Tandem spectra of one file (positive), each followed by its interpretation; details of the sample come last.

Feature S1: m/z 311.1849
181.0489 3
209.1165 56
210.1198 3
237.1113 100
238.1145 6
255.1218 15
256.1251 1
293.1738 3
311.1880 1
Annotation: Tentative composition C17H27O5+. Confidence 0.83. RT = 8.0 min.
Peak formulas, by exact mass: 209.1165 = C12H17O3+ | 237.1113 = C13H17O4+ (loss of C4H10O) | 255.1218 = C13H19O5+ (loss of C4H8)

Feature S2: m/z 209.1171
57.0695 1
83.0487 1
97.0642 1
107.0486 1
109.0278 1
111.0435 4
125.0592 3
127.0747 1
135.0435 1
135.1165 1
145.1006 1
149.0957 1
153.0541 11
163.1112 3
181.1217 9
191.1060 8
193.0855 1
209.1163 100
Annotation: Ion formula C12H17O3+; adduct and structure open. Confidence 1.00. RT = 8.1 min.
Peak formulas, by exact mass: 57.0695 = C4H9+ | 83.0487 = C5H7O+ | 97.0642 = C6H9O+ | 107.0486 = C7H7O+ | 109.0278 = C6H5O2+ | 111.0435 = C6H7O2+ (loss of C6H10O) | 125.0592 = C7H9O2+ (loss of C5H8O) | 127.0747 = C7H11O2+ (loss of C5H6O) | 135.0435 = C8H7O2+ (loss of C4H10O) | 135.1165 = C10H15+ (loss of C2H2O3) | 145.1006 = C11H13+ (loss of CH2O2 + H2O) | 149.0957 = C10H13O+ (loss of C2H4O2) | 153.0541 = C8H9O3+ (loss of C4H8) | 163.1112 = C11H15O+ (loss of CH2O2) | 181.1217 = C11H17O2+ (loss of CO) | 191.1060 = C12H15O2+ (loss of H2O) | 193.0855 = C11H13O3+ (loss of CH4) | 209.1163 = precursor

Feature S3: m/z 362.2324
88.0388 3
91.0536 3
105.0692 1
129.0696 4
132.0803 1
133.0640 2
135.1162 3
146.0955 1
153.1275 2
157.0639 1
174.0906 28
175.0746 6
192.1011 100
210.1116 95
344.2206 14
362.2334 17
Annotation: C21H32NO4+; most likely C21H31NO4 as [M+H]+. No structure assigned. Confidence 0.72. RT = 8.1 min.
Peak formulas, by exact mass: 174.0906 = C11H12NO+ | 175.0746 = C11H11O2+ | 192.1011 = C11H14NO2+ | 210.1116 = C11H16NO3+ | 344.2206 = C21H30NO3+ (loss of H2O) | 362.2334 = precursor

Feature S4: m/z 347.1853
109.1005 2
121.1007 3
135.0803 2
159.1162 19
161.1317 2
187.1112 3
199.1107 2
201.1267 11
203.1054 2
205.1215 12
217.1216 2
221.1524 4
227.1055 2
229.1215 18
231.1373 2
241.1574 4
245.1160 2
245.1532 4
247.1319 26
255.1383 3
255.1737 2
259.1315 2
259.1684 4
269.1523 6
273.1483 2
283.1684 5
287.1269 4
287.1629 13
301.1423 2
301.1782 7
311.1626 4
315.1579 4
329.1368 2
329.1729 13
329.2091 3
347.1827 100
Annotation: Ion formula C20H27O5+; adduct and structure open. Confidence 0.99. RT = 7.5 min.
Peak formulas, by exact mass: 109.1005 = C8H13+ | 121.1007 = C9H13+ | 135.0803 = C9H11O+ | 159.1162 = C12H15+ | 161.1317 = C12H17+ | 187.1112 = C13H15O+ | 199.1107 = C14H15O+ | 201.1267 = C14H17O+ | 203.1054 = C13H15O2+ | 205.1215 = C13H17O2+ | 217.1216 = C14H17O2+ | 221.1524 = C14H21O2+ | 227.1055 = C15H15O2+ | 229.1215 = C15H17O2+ | 231.1373 = C15H19O2+ | 241.1574 = C17H21O+ | 245.1160 = C15H17O3+ | 245.1532 = C16H21O2+ | 247.1319 = C15H19O3+ | 255.1737 = C18H23O+ (loss of C2H4O4) | 259.1315 = C16H19O3+ (loss of C4H8O2) | 259.1684 = C17H23O2+ (loss of C3H4O3) | 269.1523 = C18H21O2+ (loss of C2H6O3) | 283.1684 = C19H23O2+ (loss of CH2O2 + H2O) | 287.1269 = C17H19O4+ (loss of C3H8O) | 287.1629 = C18H23O3+ (loss of C2H4O2) | 301.1423 = C18H21O4+ (loss of C2H6O) | 301.1782 = C19H25O3+ (loss of CH2O2) | 311.1626 = C20H23O3+ (loss of 2 H2O) | 315.1579 = C19H23O4+ (loss of CH4O) | 329.1729 = C20H25O4+ (loss of H2O) | 347.1827 = precursor

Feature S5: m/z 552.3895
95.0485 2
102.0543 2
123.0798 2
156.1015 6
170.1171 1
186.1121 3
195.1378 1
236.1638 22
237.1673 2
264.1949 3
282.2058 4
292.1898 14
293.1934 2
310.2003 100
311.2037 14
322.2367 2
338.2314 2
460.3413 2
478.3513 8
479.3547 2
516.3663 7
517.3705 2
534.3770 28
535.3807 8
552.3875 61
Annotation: Tentative composition C31H54NO7+. Confidence 0.84. RT = 7.7 min.
Peak formulas, by exact mass: 156.1015 = C8H14NO2+ | 236.1638 = C14H22NO2+ | 282.2058 = C16H28NO3+ | 292.1898 = C17H26NO3+ | 310.2003 = C17H28NO4+ | 478.3513 = C28H48NO5+ (loss of C3H6O2) | 516.3663 = C31H50NO5+ (loss of 2 H2O) | 534.3770 = C31H52NO6+ (loss of H2O) | 552.3875 = precursor

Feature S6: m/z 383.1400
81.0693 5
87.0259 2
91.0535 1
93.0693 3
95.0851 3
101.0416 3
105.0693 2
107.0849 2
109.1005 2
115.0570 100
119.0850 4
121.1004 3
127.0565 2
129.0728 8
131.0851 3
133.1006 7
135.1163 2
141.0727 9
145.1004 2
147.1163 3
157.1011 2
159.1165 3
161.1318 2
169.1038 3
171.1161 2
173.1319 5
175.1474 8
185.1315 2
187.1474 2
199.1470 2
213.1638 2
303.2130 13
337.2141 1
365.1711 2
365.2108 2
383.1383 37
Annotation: No confident match or formula. RT = 7.3 min

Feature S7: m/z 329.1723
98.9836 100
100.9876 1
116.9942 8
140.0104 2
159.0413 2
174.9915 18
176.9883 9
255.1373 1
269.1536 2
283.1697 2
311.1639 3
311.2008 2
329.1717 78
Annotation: Ion formula C18H26NaO4+; adduct and structure open. This ion alone may not settle the call. Confidence 0.96. RT = 8.1 min

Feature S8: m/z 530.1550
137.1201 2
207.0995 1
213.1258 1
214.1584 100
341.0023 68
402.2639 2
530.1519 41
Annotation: Best formula C27H18F3N7O2 as [M+H]+; not identified further. RT = 7.4 min

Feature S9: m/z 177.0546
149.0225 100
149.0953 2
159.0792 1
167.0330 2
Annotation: Ion formula C10H9O3+; adduct and structure open. Confidence 0.98. RT = 8.0 min.
Possible structures (probability): 0.30 Monoethyl phthalate, CCOC(=O)c1ccccc1C(=O)O as [M+H-H2O]+ | 0.03 3,4-dihydro-2-benzoxepine-1,5-dione, O=C1CCOC(=O)c2ccccc21 as [M+H]+ | 0.67 not listed
Peak formulas, by exact mass: 149.0225 = C8H5O3+ (loss of C2H4)

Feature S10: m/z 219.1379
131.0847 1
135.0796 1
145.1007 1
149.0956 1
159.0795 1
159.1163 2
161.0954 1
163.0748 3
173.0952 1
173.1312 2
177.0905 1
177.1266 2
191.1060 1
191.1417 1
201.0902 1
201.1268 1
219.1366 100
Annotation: Ion formula C14H19O2+; adduct and structure open. Confidence 1.00. RT = 7.8 min.
Peak formulas, by exact mass: 131.0847 = C10H11+ (loss of C4H8O2) | 135.0796 = C9H11O+ (loss of C5H8O) | 145.1007 = C11H13+ (loss of C3H6O2) | 149.0956 = C10H13O+ (loss of C4H6O) | 159.0795 = C11H11O+ (loss of C3H8O) | 159.1163 = C12H15+ (loss of C2H4O2) | 161.0954 = C11H13O+ (loss of C3H6O) | 163.0748 = C10H11O2+ (loss of C4H8) | 173.0952 = C12H13O+ (loss of C2H6O) | 173.1312 = C13H17+ (loss of CH2O2) | 177.0905 = C11H13O2+ (loss of C3H6) | 177.1266 = C12H17O+ (loss of C2H2O) | 191.1060 = C12H15O2+ (loss of C2H4) | 191.1417 = C13H19O+ (loss of CO) | 201.1268 = C14H17O+ (loss of H2O) | 219.1366 = precursor

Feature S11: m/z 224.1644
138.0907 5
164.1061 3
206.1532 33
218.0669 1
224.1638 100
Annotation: Ion formula C13H22NO2+; adduct and structure open. Confidence 1.00. RT = 7.2 min.
Peak formulas, by exact mass: 138.0907 = C8H12NO+ (loss of C5H10O) | 164.1061 = C10H14NO+ (loss of C3H8O) | 206.1532 = C13H20NO+ (loss of H2O) | 224.1638 = precursor

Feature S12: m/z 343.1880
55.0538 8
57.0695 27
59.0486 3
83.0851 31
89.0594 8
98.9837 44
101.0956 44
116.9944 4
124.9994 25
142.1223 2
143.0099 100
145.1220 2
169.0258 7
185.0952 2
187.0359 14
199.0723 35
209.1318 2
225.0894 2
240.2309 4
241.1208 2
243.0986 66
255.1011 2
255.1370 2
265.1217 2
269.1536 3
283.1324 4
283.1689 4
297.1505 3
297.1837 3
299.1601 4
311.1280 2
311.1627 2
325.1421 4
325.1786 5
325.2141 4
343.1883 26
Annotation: C14H32O7P+; most likely C14H31O7P as [M+H]+. No structure assigned. Likely class: Organic phosphoric acids and derivatives. Confidence 0.96. RT = 7.3 min.
Possible structures for C14H31O7P [M+H]+ (probability): 0.30 bis(2-butoxyethyl) 2-hydroxyethyl phosphate, CCCCOCCOP(=O)(OCCO)OCCOCCCC | 0.11 CCCCOCCOCCOP(=O)(O)OCCOCCCC (in silico) | 0.59 not listed
Peak formulas, by exact mass: 55.0538 = C4H7+ | 57.0695 = C4H9+ | 83.0851 = C6H11+ | 89.0594 = C4H9O2+ | 98.9837 = H4O4P+ | 101.0956 = C6H13O+ | 124.9994 = C2H6O4P+ | 143.0099 = C2H8O5P+ | 169.0258 = C4H10O5P+ | 187.0359 = C4H12O6P+ | 199.0723 = C6H16O5P+ | 243.0986 = C8H20O6P+ | 343.1883 = precursor

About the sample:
Source given for the study: environmental samples
MS platform: LTQ Orbitrap Elite
Study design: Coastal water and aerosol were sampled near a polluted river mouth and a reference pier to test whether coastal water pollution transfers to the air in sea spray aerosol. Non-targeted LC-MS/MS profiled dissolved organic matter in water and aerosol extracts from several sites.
Setting: pier ocean water
Latitude and longitude as deposited: 32.87 N, 117.26 W
Method: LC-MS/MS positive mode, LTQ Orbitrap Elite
Extract: PPL solid-phase extraction
Material: seawater or river water
Data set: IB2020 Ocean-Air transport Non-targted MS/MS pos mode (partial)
